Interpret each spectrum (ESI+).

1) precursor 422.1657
84.045; 33 [C4H6NO+] / 84.081; 40 [C5H10N+] / 86.097; 27 [C5H12N+] / 96.045; 15 [C5H6NO+] / 98.061; 16 [C5H8NO+] / 99.045; 31 [C5H7O2+] / 120.081; 14 / 126.055; 63 [C6H8NO2+] / 127.039; 81 [C6H7O3+] / 129.102; 32 / 138.055; 100 [C7H8NO2+] / 144.066; 67 [C6H10NO3+] / 147.076; 14 / 155.034; 20 [C7H7O4+] / 168.066; 23 [C8H10NO3+] / 186.076; 62 [C8H12NO4+] / 187.060; 51 [C8H11O5+] / 204.087; 31 [C8H14NO5+]
Ion formula C17H28NO11+; adduct and structure open. Class: Organooxygen compounds. Retention time: 1.4 min.

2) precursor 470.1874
84.045; 15 [C4H6NO+] / 84.081; 7 [C5H10N+] / 86.097; 4 [C5H12N+] / 96.045; 4 [C5H6NO+] / 98.061; 5 [C5H8NO+] / 110.072; 4 / 126.055; 49 [C6H8NO2+] / 127.039; 3 / 129.103; 6 / 138.055; 100 [C7H8NO2+] / 144.066; 20 [C6H10NO3+] / 146.081; 7 [C6H12NO3+] / 168.066; 28 [C8H10NO3+] / 186.076; 28 [C8H12NO4+] / 204.087; 51 [C8H14NO5+]
Ion formula C18H32NO13+; adduct and structure open. Class: Organooxygen compounds. Retention time: 1.5 min.

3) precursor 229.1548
84.045; 9 [C4H6NO+ (loss of C7H15NO2)] / 84.081; 28 [C5H10N+ (loss of C6H11NO3)] / 86.097; 95 [C5H12N+ (loss of C6H9NO3)] / 98.061; 100 [C5H8NO+ (loss of C6H13NO2)] / 112.087; 4 / 116.071; 75 [C5H10NO2+ (loss of C6H11NO)] / 120.081; 4 / 129.102; 22 [C6H13N2O+ (loss of C5H8O2)] / 130.086; 18 [C6H12NO2+ (loss of C5H9NO)] / 141.102; 8 [C7H13N2O+ (loss of C4H8O2)] / 143.118; 4 / 144.066; 6 [C6H10NO3+ (loss of C5H11N)] / 144.102; 6 [C7H14NO2+ (loss of C4H7NO)] / 157.109; 4 / 161.129; 5 [C7H17N2O2+ (loss of C4H4O)] / 169.097; 34 [C8H13N2O2+ (loss of C3H8O)] / 169.133; 10 [C9H17N2O+ (loss of C2H4O2)] / 229.154; 44 [C11H21N2O3+ (precursor)]
Ion C11H21N2O3+, likely [M+H]+ of C11H20N2O3; structure open. Class: Carboxylic acids and derivatives. Retention time: 1.6 min.
Possible structures for C11H20N2O3 [M+H]+ (probability): Pro-ile, CCC(C)C(NC(=O)C1CCCN1)C(=O)O, p=6% | Leucylproline, CC(C)CC(N)C(=O)N1CCCC1C(=O)O, p=4% | something else, p=90%

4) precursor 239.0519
84.045; 22 [C4H6NO+ (loss of C3H9NO2S2)] / 84.081; 23 [C5H10N+ (loss of C2H5NO3S2)] / 85.040; 12 [C3H5N2O+ (loss of C4H10O2S2)] / 86.097; 21 [C5H12N+ (loss of C2H3NO3S2)] / 89.060; 97 [C4H9O2+ (loss of C3H6N2OS2)] / 90.055; 7 [C3H8NO2+ (loss of C4H7NOS2)] / 92.017; 27 [C2H6NOS+ (loss of C5H9NO2S)] / 112.040; 60 [C5H6NO2+ (loss of C2H9NOS2)] / 113.035; 9 [C4H5N2O2+ (loss of C3H10OS2)] / 120.081; 7 / 122.009; 40 [C3H8NS2+ (loss of C4H7NO3)] / 129.102; 14 [C6H13N2O+ (loss of CH2O2S2)] / 133.086; 45 [C6H13O3+ (loss of CH2N2S2)] / 139.076; 5 / 144.066; 100 [C6H10NO3+ (loss of CH5NS2)] / 145.061; 16 [C5H9N2O3+ (loss of C2H6S2)] / 191.048; 95 [C6H11N2O3S+ (loss of CH4S)] / 222.025; 9 [C7H12NO3S2+ (loss of NH3)]
Ion C7H15N2O3S2+, likely [M+H]+ of C7H14N2O3S2; structure open. Class: Carboxylic acids and derivatives. Retention time: 1.6 min.
Possible structures for C7H14N2O3S2 [M+H]+ (probability): CSSCC(N)C(=O)NC(C)C(=O)O (in silico), p=8% | COC(=O)CNC(=O)C(N)CSSC (in silico), p=4% | something else, p=88%

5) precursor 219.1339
84.081; 19 [C5H10N+ (loss of C4H9NO4)] / 86.097; 17 [C5H12N+ (loss of C4H7NO4)] / 87.056; 6 [C3H7N2O+ (loss of C6H12O3)] / 97.065; 4 [C6H9O+ (loss of C3H10N2O3)] / 110.072; 6 / 114.092; 7 [C6H12NO+ (loss of C3H7NO3)] / 120.081; 21 / 129.102; 12 [C6H13N2O+ (loss of C3H6O3)] / 132.102; 100 [C6H14NO2+ (loss of C3H5NO2)] / 136.076; 9 [C8H10NO+ (loss of CH9NO3)] / 139.075; 10 [C8H11O2+ (loss of CH8N2O2)] / 141.102; 4 [C7H13N2O+ (loss of C2H6O3)] / 144.102; 7 [C7H14NO2+ (loss of C2H5NO2)] / 159.113; 60 [C7H15N2O2+ (loss of C2H4O2)] / 161.128; 5 [C7H17N2O2+ (loss of C2H2O2)] / 170.092; 6 / 187.108; 5 [C8H15N2O3+ (loss of CH4O)] / 219.134; 10 [C9H19N2O4+ (precursor)]
Ion formula C9H19N2O4+; adduct and structure open. Class: Carboxylic acids and derivatives. Retention time: 1.6 min.

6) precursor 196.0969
78.968; 4 / 84.081; 4 / 87.045; 9 / 89.060; 4 / 90.063; 4 / 91.055; 10 [C7H7+ (loss of C3H7NO3)] / 102.055; 3 / 119.049; 20 [C8H7O+ (loss of C2H7NO2)] / 120.081; 2 / 129.102; 2 / 136.076; 100 [C8H10NO+ (loss of C2H4O2)] / 137.060; 51 [C8H9O2+ (loss of C2H5NO)] / 147.044; 13 [C9H7O2+ (loss of CH7NO)] / 148.043; 12 / 179.070; 25 [C10H11O3+ (loss of NH3)] / 196.096; 4 [C10H14NO3+ (precursor)]
C10H13NO3, [M+H]+: Tyrosine methyl ester or an isomer (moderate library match). COC(=O)C(N)Cc1ccc(O)cc1. Belongs to Carboxylic acids and derivatives. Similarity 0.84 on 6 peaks. Retention time: 1.7 min.

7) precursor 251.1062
84.045; 13 [C4H6NO+ (loss of C5H13NO3S)] / 84.081; 91 [C5H10N+ (loss of C4H9NO4S)] / 86.097; 70 [C5H12N+ (loss of C4H7NO4S)] / 88.040; 8 [C3H6NO2+ (loss of C6H13NO2S)] / 104.053; 37 [C4H10NS+ (loss of C5H9NO4)] / 110.072; 8 / 116.071; 8 [C5H10NO2+ (loss of C4H9NO2S)] / 129.102; 45 [C6H13N2O+ (loss of C3H6O3S)] / 130.086; 9 [C6H12NO2+ (loss of C3H7NO2S)] / 143.082; 42 [C6H11N2O2+ (loss of C3H8O2S)] / 144.066; 10 [C6H10NO3+ (loss of C3H9NOS)] / 146.060; 17 [C9H8NO+ (loss of H11NO3S)] / 147.047; 36 [C6H11O2S+ (loss of C3H8N2O2)] / 164.074; 100 [C6H14NO2S+ (loss of C3H5NO2)] / 191.085; 18 [C7H15N2O2S+ (loss of C2H4O2)] / 203.103; 11 [C8H15N2O4+ (loss of CH4S)] / 204.069; 10 [C8H14NO3S+ (loss of CH5NO)] / 251.105; 15 [C9H19N2O4S+ (precursor)]
Ion C9H19N2O4S+, likely [M+H]+ of C9H18N2O4S; structure open. Class: Carboxylic acids and derivatives. Retention time: 1.8 min.
Possible structures for C9H18N2O4S [M+H]+ (probability): COC(=O)C(CCSC)NC(=O)C(N)CO (in silico), p=19% | something else, p=81%

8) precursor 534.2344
83.061; 33 [C4H7N2+] / 84.045; 100 [C4H6NO+] / 84.081; 20 [C5H10N+] / 86.097; 38 [C5H12N+] / 101.071; 63 [C4H9N2O+] / 128.082; 53 [C5H10N3O+] / 129.066; 60 [C5H9N2O2+] / 133.032; 37 [C5H9O2S+] / 150.058; 24 [C5H12NO2S+] / 211.119; 37 [C9H15N4O2+] / 239.114; 68 [C10H15N4O3+] / 240.098; 72 [C10H14N3O4+] / 257.125; 25 [C10H17N4O4+] / 260.106; 53 / 261.090; 44 / 278.117; 23 / 368.157; 28 [C15H22N5O6+ (loss of C5H14N2O2S)] / 516.222; 39
Ion C20H36N7O8S+, likely [M+H]+ of C20H35N7O8S; structure open. Class: Polypeptides. Retention time: 1.8 min.
Possible structures for C20H35N7O8S [M+H]+ (probability): CSCCC(NC(=O)C(CCC(N)=O)NC(=O)C(CCC(N)=O)NC(=O)C(N)CCC(N)=O)C(=O)O (in silico), p=19% | something else, p=81%

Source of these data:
Study organism: Lingulodinium
MS platform: Q Exactive
Study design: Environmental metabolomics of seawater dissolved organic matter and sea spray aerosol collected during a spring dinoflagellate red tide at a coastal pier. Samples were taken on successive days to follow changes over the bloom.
Method: positive mode
Material: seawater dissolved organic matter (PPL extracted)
Setting: coastal pier, red tide bloom
Study: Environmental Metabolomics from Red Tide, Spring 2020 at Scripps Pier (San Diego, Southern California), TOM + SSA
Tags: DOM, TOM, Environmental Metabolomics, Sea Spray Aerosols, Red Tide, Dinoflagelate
